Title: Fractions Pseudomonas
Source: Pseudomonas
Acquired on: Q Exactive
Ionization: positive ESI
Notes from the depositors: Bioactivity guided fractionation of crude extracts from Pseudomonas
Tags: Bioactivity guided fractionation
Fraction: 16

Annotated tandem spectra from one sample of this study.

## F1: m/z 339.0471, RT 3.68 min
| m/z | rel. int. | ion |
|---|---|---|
| 112.0215 | 13 | C5H6NS+ |
| 114.0374 | 4 | C5H8NS+ |
| 130.0322 | 3 | C5H8NOS+ |
| 146.0268 | 3 | C5H8NO2S+ |
| 158.0270 | 54 | C6H8NO2S+ |
| 190.0320 | 59 | C10H8NOS+ |
| 192.0145 | 5 | C6H10NO2S2+ |
| 277.0629 | 3 | C13H13N2O3S+ loss of CH2OS |
| 311.0513 | 31 | C13H15N2O3S2+ loss of CO |
| 339.0466 | 100 | C14H15N2O4S2+ (precursor) |
Best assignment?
Ion C14H15N2O4S2+, likely [M+H]+ of C14H14N2O4S2; structure open.
Structure candidates for C14H14N2O4S2 [M+H]+, most likely first: O=CN1C(C(=O)O)CSC1C1CSC(c2ccccc2O)=N1 (in silico) 0.13; something else 0.87

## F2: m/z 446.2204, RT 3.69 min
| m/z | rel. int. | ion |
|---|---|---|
| 116.0706 | 42 | C5H10NO2+ |
| 148.0426 | 14 | C5H10NO2S+ |
| 150.0583 | 11 | C5H12NO2S+ |
| 227.1277 | 23 | C12H19O4+ |
| 259.0994 | 12 | C12H19O4S+ |
| 313.1095 | 13 | C15H21O5S+ |
| 326.1417 | 41 | C16H24NO4S+ |
| 386.1995 | 16 | C19H32NO5S+ loss of C2H4O2 |
| 397.1677 | 69 | C20H29O6S+ loss of CH7NO |
| 446.2203 | 100 | C21H36NO7S+ (precursor) |
What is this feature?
Ion C21H36NO7S+; neutral C21H35NO7S, RDBE 5; structure open.

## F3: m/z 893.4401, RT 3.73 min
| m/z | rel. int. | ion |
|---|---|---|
| 86.0964 | 100 | C5H12N+ |
| 116.0704 | 31 | C5H10NO2+ |
| 136.0757 | 31 | C8H10NO+ |
| 205.0972 | 64 | C11H13N2O2+ |
| 233.0919 | 40 | C12H13N2O3+ |
| 348.1187 | 70 | C16H18N3O6+ |
| 405.1404 | 34 |  |
| 490.2287 | 42 |  |
| 518.2243 | 100 |  |
| 665.2928 | 65 |  |
Which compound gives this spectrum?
Ion C44H61N8O12+, likely [M+H]+ of C44H60N8O12; structure open.

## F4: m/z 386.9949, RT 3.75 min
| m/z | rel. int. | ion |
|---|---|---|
| 134.0269 | 20 |  |
| 256.0966 | 23 |  |
| 287.9802 | 17 | C9H6NO8S+ loss of C4H5NS |
| 298.9959 | 18 | C10H7N2O7S+ loss of C3H4OS |
| 301.9411 | 18 |  |
| 303.9568 | 79 | C9H6NO7S2+ loss of C4H5NO |
| 327.0275 | 40 | C12H11N2O7S+ loss of COS |
| 343.0050 | 100 | C12H11N2O6S2+ loss of CO2 |
| 369.1925 | 20 |  |
| 386.9945 | 60 | C13H11N2O8S2+ (precursor) |
Identity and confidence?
Ion C13H11N2O8S2+; neutral C13H10N2O8S2, RDBE 10; structure open.

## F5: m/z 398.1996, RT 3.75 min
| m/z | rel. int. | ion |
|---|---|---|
| 254.0842 | 5 | C12H16NO3S+ |
| 267.1647 | 4 | C15H25NOS+• |
| 294.1515 | 3 | C16H24NO2S+ |
| 310.1822 | 5 | C17H28NO2S+ loss of C3H4O3 |
| 326.1778 | 3 | C17H28NO3S+ loss of C3H4O2 |
| 338.1779 | 27 | C18H28NO3S+ loss of C2H4O2 |
| 339.1861 | 22 | C18H29NO3S+• |
| 366.1731 | 3 | C19H28NO4S+ loss of CH4O |
| 380.1890 | 6 | C20H30NO4S+ loss of H2O |
| 398.1992 | 100 | C20H32NO5S+ (precursor) |
Which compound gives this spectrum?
Ion formula probably C20H32NO5S+.

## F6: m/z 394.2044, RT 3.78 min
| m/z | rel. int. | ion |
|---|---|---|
| 97.0648 | 3 |  |
| 128.0619 | 3 |  |
| 131.0854 | 6 | C10H11+ |
| 143.0854 | 100 | C11H11+ |
| 145.1010 | 9 | C11H13+ |
| 160.0427 | 3 |  |
| 199.1481 | 2 |  |
| 209.1324 | 24 | C16H17+ |
| 227.1430 | 29 | C16H19O+ |
| 245.1534 | 35 | C16H21O2+ |
What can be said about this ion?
Ion formula probably C21H32NO4S+.

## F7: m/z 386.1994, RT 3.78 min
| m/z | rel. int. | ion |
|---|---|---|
| 100.0215 | 29 | C4H6NS+ |
| 134.0269 | 23 | C4H8NO2S+ |
| 195.0711 | 61 | C10H13NOS+• |
| 196.0789 | 20 | C10H14NOS+ |
| 224.0740 | 26 | C11H14NO2S+ |
| 238.0895 | 22 | C12H16NO2S+ |
| 255.0922 | 100 | C12H17NO3S+• |
| 256.1000 | 75 | C12H18NO3S+ |
| 368.1889 | 74 | C19H30NO4S+ loss of H2O |
| 386.1995 | 53 | C19H32NO5S+ (precursor) |
What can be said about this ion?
Ion formula probably C19H32NO5S+.

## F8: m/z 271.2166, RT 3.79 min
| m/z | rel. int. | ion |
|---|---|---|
| 97.0759 | 1 | C5H9N2+ |
| 105.0698 | 11 | C8H9+ |
| 167.1543 | 1 |  |
| 201.1384 | 16 | C13H17N2+ loss of C5H10 |
| 271.2165 | 100 | C18H27N2+ (precursor) |
Annotation?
Ion formula C18H27N2+; adduct and structure open. Class: Azoles.

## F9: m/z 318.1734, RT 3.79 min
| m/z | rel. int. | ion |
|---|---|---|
| 81.0700 | 45 | C6H9+ |
| 95.0855 | 48 | C7H11+ |
| 105.0698 | 12 | C8H9+ |
| 119.0855 | 21 | C9H11+ |
| 133.1012 | 13 | C10H13+ |
| 135.1167 | 20 | C10H15+ |
| 137.1324 | 100 | C10H17+ |
| 161.1324 | 58 | C12H17+ |
| 179.1430 | 42 | C12H19O+ |
| 318.1730 | 12 | C15H28NO4S+ (precursor) |
Identity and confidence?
Ion formula C15H28NO4S+; adduct and structure open.

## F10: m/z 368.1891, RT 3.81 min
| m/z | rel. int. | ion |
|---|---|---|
| 88.0216 | 23 | C3H6NS+ |
| 111.0440 | 17 | C6H7O2+ |
| 119.0160 | 18 | C4H7O2S+ |
| 153.0910 | 9 | C9H13O2+ |
| 171.0651 | 8 | C8H11O4+ |
| 198.1309 | 10 | C11H20NS+ |
| 206.1174 | 9 | C12H16NO2+ |
| 276.1952 | 8 | C17H26NO2+ loss of C2H4O2S |
| 308.1667 | 9 | C17H26NO2S+ loss of C2H4O2 |
| 368.1890 | 100 | C19H30NO4S+ (precursor) |
Annotation?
Ion formula probably C19H30NO4S+.

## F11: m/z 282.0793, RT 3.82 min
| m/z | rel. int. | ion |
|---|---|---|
| 85.0107 | 10 | C4H5S+ |
| 113.0055 | 11 | C5H5OS+ |
| 120.0443 | 23 | C7H6NO+ |
| 131.0161 | 6 | C5H7O2S+ |
| 131.0854 | 5 | C10H11+ |
| 178.0319 | 15 | C9H8NOS+ |
| 206.0271 | 11 | C10H8NO2S+ loss of C3H8O2 |
| 250.0530 | 100 | C12H12NO3S+ loss of CH4O |
| 267.1825 | 6 |  |
| 282.0791 | 8 | C13H16NO4S+ (precursor) |
Identity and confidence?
Ion formula C13H16NO4S+; adduct and structure open.

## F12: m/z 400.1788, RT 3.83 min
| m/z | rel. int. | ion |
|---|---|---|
| 88.0215 | 22 | C3H6NS+ |
| 88.0393 | 18 | C3H6NO2+ |
| 102.0549 | 35 | C4H8NO2+ |
| 134.0269 | 100 | C4H8NO2S+ |
| 146.0269 | 24 | C5H8NO2S+ |
| 226.1438 | 9 | C12H20NO3+ |
| 227.0735 | 10 | C11H15O3S+ |
| 274.0739 | 8 | C11H16NO5S+ |
| 298.1100 | 13 | C14H20NO4S+ |
| 400.1788 | 10 | C19H30NO6S+ (precursor) |
Annotation?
Ion C19H30NO6S+, likely [M+H]+ of C19H29NO6S; structure open. Class: Carboxylic acids and derivatives.

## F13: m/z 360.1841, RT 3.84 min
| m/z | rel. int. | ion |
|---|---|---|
| 85.1012 | 6 | C6H13+ |
| 88.0216 | 17 | C3H6NS+ |
| 88.0393 | 9 | C3H6NO2+ |
| 113.0961 | 9 | C7H13O+ |
| 134.0269 | 100 | C4H8NO2S+ |
| 187.0786 | 11 | C9H15O2S+ |
| 257.1203 | 6 | C13H21O3S+ |
| 290.1416 | 16 | C13H24NO4S+ loss of C4H6O |
| 342.1735 | 5 | C17H28NO4S+ loss of H2O |
| 360.1843 | 26 | C17H30NO5S+ (precursor) |
What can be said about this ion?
Ion C17H30NO5S+, likely [M+H]+ of C17H29NO5S; structure open.

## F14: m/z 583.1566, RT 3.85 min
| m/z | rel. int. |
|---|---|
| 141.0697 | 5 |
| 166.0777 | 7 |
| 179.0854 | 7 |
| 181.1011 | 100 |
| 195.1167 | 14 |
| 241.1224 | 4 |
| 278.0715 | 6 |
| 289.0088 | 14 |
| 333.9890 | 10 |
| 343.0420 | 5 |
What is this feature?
Unknown.

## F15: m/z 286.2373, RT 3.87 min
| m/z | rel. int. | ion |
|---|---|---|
| 109.1012 | 22 | C8H13+ |
| 127.1116 | 68 | C8H15O+ |
| 177.1639 | 9 | C13H21+ |
| 208.2059 | 18 | C14H26N+ loss of C2H6O3 |
| 209.1901 | 15 | C14H25O+ loss of C2H7NO2 |
| 237.1849 | 100 | C15H25O2+ loss of CH7NO |
| 254.2113 | 25 | C15H28NO2+ loss of CH4O |
| 262.9872 | 9 |  |
| 268.2274 | 19 | C16H30NO2+ loss of H2O |
| 286.2380 | 26 | C16H32NO3+ (precursor) |
What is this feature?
Ion formula C16H32NO3+; adduct and structure open.

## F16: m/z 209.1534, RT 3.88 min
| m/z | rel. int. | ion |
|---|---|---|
| 85.0648 | 12 | C5H9O+ |
| 93.0698 | 10 | C7H9+ |
| 107.0854 | 11 | C8H11+ |
| 121.1010 | 6 | C9H13+ loss of C4H8O2 |
| 139.0752 | 13 | C8H11O2+ loss of C5H10 |
| 149.0960 | 6 | C10H13O+ loss of C3H8O |
| 153.0910 | 21 | C9H13O2+ loss of C4H8 |
| 181.1585 | 6 | C12H21O+ loss of CO |
| 191.1429 | 24 | C13H19O+ loss of H2O |
| 209.1534 | 100 | C13H21O2+ (precursor) |
Identity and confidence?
Ion formula C13H21O2+; adduct and structure open.

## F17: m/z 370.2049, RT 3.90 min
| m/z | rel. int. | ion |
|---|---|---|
| 88.0216 | 8 | C3H6NS+ |
| 88.0393 | 10 | C3H6NO2+ |
| 134.0269 | 100 | C4H8NO2S+ |
| 155.0159 | 2 |  |
| 182.0396 | 3 |  |
| 183.0473 | 66 | C9H11O2S+ |
| 197.0630 | 4 |  |
| 235.1690 | 8 | C15H23O2+ |
| 267.1410 | 58 | C15H23O2S+ |
| 370.2056 | 7 | C19H32NO4S+ (precursor) |
Best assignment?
Ion C19H32NO4S+, likely [M+H]+ of C19H31NO4S; structure open.

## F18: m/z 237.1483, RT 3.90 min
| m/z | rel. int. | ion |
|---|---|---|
| 83.0128 | 6 | C4H3O2+ |
| 85.1013 | 8 | C6H13+ |
| 111.0803 | 8 | C7H11O+ |
| 125.0597 | 17 | C7H9O2+ |
| 139.0753 | 23 | C8H11O2+ loss of C6H10O |
| 153.0910 | 26 | C9H13O2+ loss of C5H8O |
| 155.1066 | 6 | C9H15O2+ loss of C5H6O |
| 181.1588 | 7 | C12H21O+ loss of C2O2 |
| 209.1535 | 100 | C13H21O2+ loss of CO |
| 237.1486 | 30 | C14H21O3+ (precursor) |
Annotation?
Ion formula C14H21O3+; adduct and structure open.

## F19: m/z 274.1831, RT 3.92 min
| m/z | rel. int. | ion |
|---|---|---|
| 81.0700 | 42 | C6H9+ |
| 95.0855 | 46 | C7H11+ |
| 105.0698 | 9 | C8H9+ |
| 119.0855 | 18 | C9H11+ |
| 133.1011 | 13 | C10H13+ |
| 135.1167 | 17 | C10H15+ |
| 137.1324 | 100 | C10H17+ |
| 161.1324 | 55 | C12H17+ |
| 179.1429 | 36 | C12H19O+ loss of C2H9NOS |
| 257.1567 | 12 | C14H25O2S+ loss of NH3 |
Which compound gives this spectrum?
Ion formula C14H28NO2S+; adduct and structure open.

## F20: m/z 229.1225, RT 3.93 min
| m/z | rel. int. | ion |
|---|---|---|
| 145.0647 | 11 | C10H9O+ loss of C5H8O |
| 155.0854 | 13 | C12H11+ loss of C3H6O2 |
| 157.0648 | 28 | C11H9O+ loss of C4H8O |
| 182.0726 | 11 | C13H10O+• |
| 183.1167 | 14 | C14H15+ loss of CH2O2 |
| 186.1038 | 29 | C13H14O+• |
| 187.1116 | 48 | C13H15O+ loss of C2H2O |
| 193.1010 | 66 | C15H13+ loss of 2 H2O |
| 211.1116 | 36 | C15H15O+ loss of H2O |
| 229.1222 | 100 | C15H17O2+ (precursor) |
Identity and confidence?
Ion formula C15H17O2+; adduct and structure open.

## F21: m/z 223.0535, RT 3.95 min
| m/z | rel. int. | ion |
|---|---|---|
| 86.0060 | 8 | C3H4NS+ |
| 87.0138 | 5 |  |
| 104.0164 | 100 | C3H6NOS+ |
| 120.0443 | 23 | C7H6NO+ |
| 149.0233 | 40 |  |
| 179.0855 | 4 |  |
| 181.1012 | 5 |  |
| 190.0320 | 5 |  |
| 195.1168 | 5 |  |
| 223.0536 | 68 | C10H11N2O2S+ (precursor) |
What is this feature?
Ion C10H11N2O2S+, likely [M+H]+ of C10H10N2O2S; structure open.
Structure candidates for C10H10N2O2S [M+H]+, most likely first: pulicatin G, NC(=O)C1CSC(c2ccccc2O)=N1 0.14; ON=CC1CSC(c2ccccc2O)=N1 (in silico) 0.05; something else 0.81

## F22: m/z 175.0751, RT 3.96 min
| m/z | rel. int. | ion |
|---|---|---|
| 91.0542 | 38 | C7H7+ loss of C4H4O2 |
| 115.0541 | 2 |  |
| 116.0620 | 5 |  |
| 128.0619 | 3 |  |
| 129.0698 | 27 | C10H9+ loss of CH2O2 |
| 131.0854 | 100 | C10H11+ loss of CO2 |
| 147.0802 | 2 |  |
| 157.0648 | 32 | C11H9O+ loss of H2O |
| 157.1002 | 1 |  |
| 175.0752 | 6 | C11H11O2+ (precursor) |
What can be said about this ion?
Ion formula C11H11O2+; adduct and structure open.

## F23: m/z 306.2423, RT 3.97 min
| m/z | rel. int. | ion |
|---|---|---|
| 149.0596 | 5 | C9H9O2+ |
| 163.0753 | 27 | C10H11O2+ |
| 205.1222 | 35 | C13H17O2+ |
| 219.1379 | 5 | C14H19O2+ loss of C5H13N |
| 233.1534 | 14 | C15H21O2+ loss of C4H11N |
| 247.1690 | 30 | C16H23O2+ loss of C3H9N |
| 263.2001 | 11 | C17H27O2+ loss of C2H5N |
| 271.2052 | 5 | C19H27O+ loss of H2O + NH3 |
| 289.2157 | 100 | C19H29O2+ loss of NH3 |
| 306.2421 | 96 | C19H32NO2+ (precursor) |
What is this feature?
Ion formula C19H32NO2+; adduct and structure open.

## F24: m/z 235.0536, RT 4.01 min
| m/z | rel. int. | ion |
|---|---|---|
| 89.0056 | 3 | C3H5OS+ |
| 116.0164 | 5 | C4H6NOS+ |
| 120.0443 | 43 | C7H6NO+ |
| 172.1122 | 1 |  |
| 178.0320 | 28 | C9H8NOS+ loss of C2H3NO |
| 179.0398 | 13 | C9H9NOS+• |
| 190.0320 | 1 |  |
| 208.0427 | 21 | C10H10NO2S+ loss of HCN |
| 218.1175 | 1 |  |
| 235.0535 | 100 | C11H11N2O2S+ (precursor) |
Annotation?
Ion C11H11N2O2S+, likely [M+H]+ of C11H10N2O2S; structure open.
Structure candidates for C11H10N2O2S [M+H]+, most likely first: N#CC(O)C1CSC(c2ccccc2O)=N1 (in silico) 0.17; something else 0.83

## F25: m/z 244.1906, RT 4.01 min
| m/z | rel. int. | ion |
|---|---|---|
| 85.1012 | 18 | C6H13+ |
| 113.0960 | 23 | C7H13O+ |
| 142.0731 | 12 |  |
| 144.0888 | 12 |  |
| 156.0889 | 12 |  |
| 170.1046 | 11 |  |
| 184.1202 | 25 |  |
| 208.1202 | 18 |  |
| 209.1535 | 100 | C13H21O2+ loss of H2O + NH3 |
| 226.1308 | 25 |  |
What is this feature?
Ion formula C13H26NO3+; adduct and structure open.
Structure candidates for C13H22O3 [M+NH4]+, most likely first: 3-(1-Hydroxyoctyl)-5-methyl-2(5H)-furanone, CCCCCCCC(O)C1=CC(C)OC1=O 0.09; 9,12-dimethyl-oxacyclododecane-2,8-dione, CC1CCC(C)C(=O)CCCCCC(=O)O1 0.04; something else 0.87

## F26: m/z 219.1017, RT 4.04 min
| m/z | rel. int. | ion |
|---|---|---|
| 91.0542 | 27 | C7H7+ |
| 117.0698 | 19 | C9H9+ |
| 129.0697 | 10 | C10H9+ loss of C3H6O3 |
| 131.0491 | 12 | C9H7O+ loss of C4H8O2 |
| 135.0439 | 30 | C8H7O2+ loss of C5H8O |
| 145.1011 | 100 | C11H13+ loss of C2H2O3 |
| 155.0854 | 69 | C12H11+ loss of CH2O2 + H2O |
| 165.0698 | 22 | C13H9+ loss of 3 H2O |
| 173.0960 | 22 | C12H13O+ loss of CH2O2 |
| 183.0802 | 18 | C13H11O+ loss of 2 H2O |
What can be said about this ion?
Ion formula C13H15O3+; adduct and structure open.

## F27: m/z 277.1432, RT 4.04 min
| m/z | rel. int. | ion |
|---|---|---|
| 91.0542 | 24 | C7H7+ |
| 117.0697 | 22 | C9H9+ |
| 129.0697 | 25 | C10H9+ |
| 145.1010 | 74 | C11H13+ |
| 155.0854 | 100 | C12H11+ |
| 159.0804 | 22 | C11H11O+ |
| 165.0698 | 30 | C13H9+ |
| 173.0960 | 39 | C12H13O+ |
| 183.0803 | 46 | C13H11O+ loss of C3H10O3 |
| 219.1015 | 71 | C13H15O3+ loss of C3H6O |
Which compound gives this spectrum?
Ion formula C16H21O4+; adduct and structure open.

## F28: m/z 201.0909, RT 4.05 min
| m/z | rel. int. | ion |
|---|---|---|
| 117.0698 | 8 | C9H9+ loss of C4H4O2 |
| 129.0697 | 8 | C10H9+ loss of C3H4O2 |
| 141.0697 | 18 | C11H9+ loss of C2H4O2 |
| 145.1013 | 10 | C11H13+ loss of C2O2 |
| 153.0698 | 5 | C12H9+ loss of CH4O2 |
| 155.0854 | 100 | C12H11+ loss of CH2O2 |
| 165.0699 | 23 | C13H9+ loss of 2 H2O |
| 173.0961 | 13 | C12H13O+ loss of CO |
| 183.0804 | 23 | C13H11O+ loss of H2O |
| 201.0909 | 19 | C13H13O2+ (precursor) |
What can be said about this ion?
Ion formula C13H13O2+; adduct and structure open.

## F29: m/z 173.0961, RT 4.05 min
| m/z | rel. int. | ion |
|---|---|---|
| 91.0543 | 11 | C7H7+ loss of C5H6O |
| 117.0698 | 24 | C9H9+ loss of C3H4O |
| 129.0697 | 13 | C10H9+ loss of C2H4O |
| 131.0490 | 11 | C9H7O+ loss of C3H6 |
| 131.0855 | 9 | C10H11+ loss of C2H2O |
| 145.0647 | 13 | C10H9O+ loss of C2H4 |
| 145.1011 | 100 | C11H13+ loss of CO |
| 155.0855 | 13 | C12H11+ loss of H2O |
| 158.0725 | 6 |  |
| 173.0960 | 81 | C12H13O+ (precursor) |
What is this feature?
Ion formula C12H13O+; adduct and structure open.

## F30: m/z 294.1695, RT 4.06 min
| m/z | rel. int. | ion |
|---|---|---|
| 117.0698 | 24 | C9H9+ |
| 129.0697 | 31 | C10H9+ |
| 145.1011 | 53 | C11H13+ |
| 155.0854 | 100 | C12H11+ |
| 165.0698 | 34 | C13H9+ |
| 173.0960 | 39 | C12H13O+ |
| 183.0803 | 53 | C13H11O+ |
| 201.0908 | 27 | C13H13O2+ loss of C3H11NO2 |
| 219.1016 | 80 | C13H15O3+ loss of C3H9NO |
| 259.1326 | 44 | C16H19O3+ loss of H2O + NH3 |
What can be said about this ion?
Ion formula C16H24NO4+; adduct and structure open.

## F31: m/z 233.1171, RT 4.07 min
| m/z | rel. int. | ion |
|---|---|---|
| 129.0697 | 7 | C10H9+ |
| 141.0697 | 4 |  |
| 145.0647 | 29 | C10H9O+ loss of C4H8O2 |
| 155.0854 | 4 |  |
| 169.1011 | 18 | C13H13+ loss of CH2O2 + H2O |
| 173.0960 | 4 |  |
| 187.1116 | 100 | C13H15O+ loss of CH2O2 |
| 197.0960 | 5 | C14H13O+ loss of 2 H2O |
| 215.1067 | 5 | C14H15O2+ loss of H2O |
| 233.1171 | 32 | C14H17O3+ (precursor) |
Best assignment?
Ion C14H17O3+, likely [M+H]+ of C14H16O3; structure open.

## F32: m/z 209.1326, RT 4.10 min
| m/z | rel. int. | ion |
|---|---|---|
| 143.0854 | 4 | C11H11+ loss of C5H6 |
| 153.0697 | 2 | C12H9+ loss of C4H8 |
| 155.0853 | 2 | C12H11+ loss of C4H6 |
| 165.0698 | 2 | C13H9+ loss of C3H8 |
| 167.0854 | 21 | C13H11+ loss of C3H6 |
| 168.0932 | 10 | C13H12+• |
| 180.0933 | 3 |  |
| 181.1010 | 30 | C14H13+ loss of C2H4 |
| 194.1087 | 3 |  |
| 209.1324 | 100 | C16H17+ (precursor) |
What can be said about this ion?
Ion formula C16H17+; adduct and structure open.

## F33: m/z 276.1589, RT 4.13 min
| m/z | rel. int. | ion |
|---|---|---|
| 129.0697 | 17 | C10H9+ |
| 155.0854 | 9 | C12H11+ |
| 171.1167 | 16 | C13H15+ |
| 181.1011 | 22 | C14H13+ loss of C2H9NO3 |
| 183.0803 | 14 | C13H11O+ loss of C3H11NO2 |
| 195.1167 | 26 | C15H15+ loss of CH7NO3 |
| 199.1115 | 100 | C14H15O+ loss of C2H7NO2 |
| 205.1010 | 12 | C16H13+ loss of H9NO3 |
| 223.1117 | 22 | C16H15O+ loss of 2 H2O + NH3 |
| 241.1221 | 10 | C16H17O2+ loss of H2O + NH3 |
Annotation?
Ion C16H22NO3+, likely [M+NH4]+ of C16H18O3; structure open.

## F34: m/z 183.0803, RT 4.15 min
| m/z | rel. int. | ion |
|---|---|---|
| 91.0541 | 4 |  |
| 113.9636 | 5 |  |
| 141.0697 | 100 | C11H9+ loss of C2H2O |
| 142.0777 | 5 |  |
| 153.0697 | 12 | C12H9+ loss of CH2O |
| 154.0776 | 9 |  |
| 155.0854 | 84 | C12H11+ loss of CO |
| 165.0698 | 23 | C13H9+ loss of H2O |
| 168.0932 | 13 |  |
| 183.0805 | 99 | C13H11O+ (precursor) |
What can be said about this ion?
Ion formula C13H11O+; adduct and structure open.

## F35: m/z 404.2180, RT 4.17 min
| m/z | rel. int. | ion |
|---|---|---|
| 86.0964 | 21 | C5H12N+ |
| 90.0549 | 5 | C3H8NO2+ |
| 120.0807 | 27 | C8H10N+ |
| 143.0813 | 8 | C6H11N2O2+ |
| 157.0970 | 6 | C7H13N2O2+ |
| 166.0861 | 4 | C9H12NO2+ |
| 183.1490 | 9 | C10H19N2O+ |
| 211.1439 | 100 | C11H19N2O2+ |
| 239.1387 | 7 | C12H19N2O3+ |
| 259.1437 | 5 | C15H19N2O2+ |
What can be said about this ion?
Ion formula C21H30N3O5+; adduct and structure open.

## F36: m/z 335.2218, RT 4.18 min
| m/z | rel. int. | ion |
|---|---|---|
| 81.0701 | 31 | C6H9+ |
| 91.0542 | 34 | C7H7+ |
| 93.0699 | 34 | C7H9+ |
| 95.0854 | 27 | C7H11+ |
| 105.0697 | 30 | C8H9+ |
| 119.0855 | 33 | C9H11+ |
| 131.0854 | 33 | C10H11+ |
| 299.2003 | 36 | C20H27O2+ loss of 2 H2O |
| 317.2108 | 34 | C20H29O3+ loss of H2O |
| 335.2194 | 100 | C20H31O4+ (precursor) |
Which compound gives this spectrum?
Ion formula C20H31O4+; adduct and structure open.
Structure candidates, most likely first: PGI2, CCCCCC(O)C=CC1C(O)CC2OC(=CCCCC(=O)O)CC21 as [M+H-H2O]+ 0.16; CCC(O)C1CC2OC2C1C=CCC=CCC=CCCCC(=O)O as [M+H]+ 0.03; something else 0.81

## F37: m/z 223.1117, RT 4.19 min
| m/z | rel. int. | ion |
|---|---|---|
| 153.0698 | 15 | C12H9+ loss of C4H6O |
| 165.0698 | 20 | C13H9+ loss of C3H6O |
| 166.0777 | 9 |  |
| 167.0855 | 19 | C13H11+ loss of C3H4O |
| 179.0853 | 9 | C14H11+ loss of C2H4O |
| 180.0933 | 17 | C14H12+• |
| 181.1010 | 16 | C14H13+ loss of C2H2O |
| 195.1167 | 100 | C15H15+ loss of CO |
| 205.1011 | 24 | C16H13+ loss of H2O |
| 223.1118 | 35 | C16H15O+ (precursor) |
What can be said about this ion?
Ion formula C16H15O+; adduct and structure open. Possibly an in-source product of F33.

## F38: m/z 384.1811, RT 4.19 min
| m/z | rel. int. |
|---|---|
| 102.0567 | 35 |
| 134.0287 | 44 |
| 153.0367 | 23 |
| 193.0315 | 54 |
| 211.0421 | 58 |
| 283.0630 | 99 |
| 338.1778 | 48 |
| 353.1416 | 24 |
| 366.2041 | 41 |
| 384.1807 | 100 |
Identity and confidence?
Unknown.
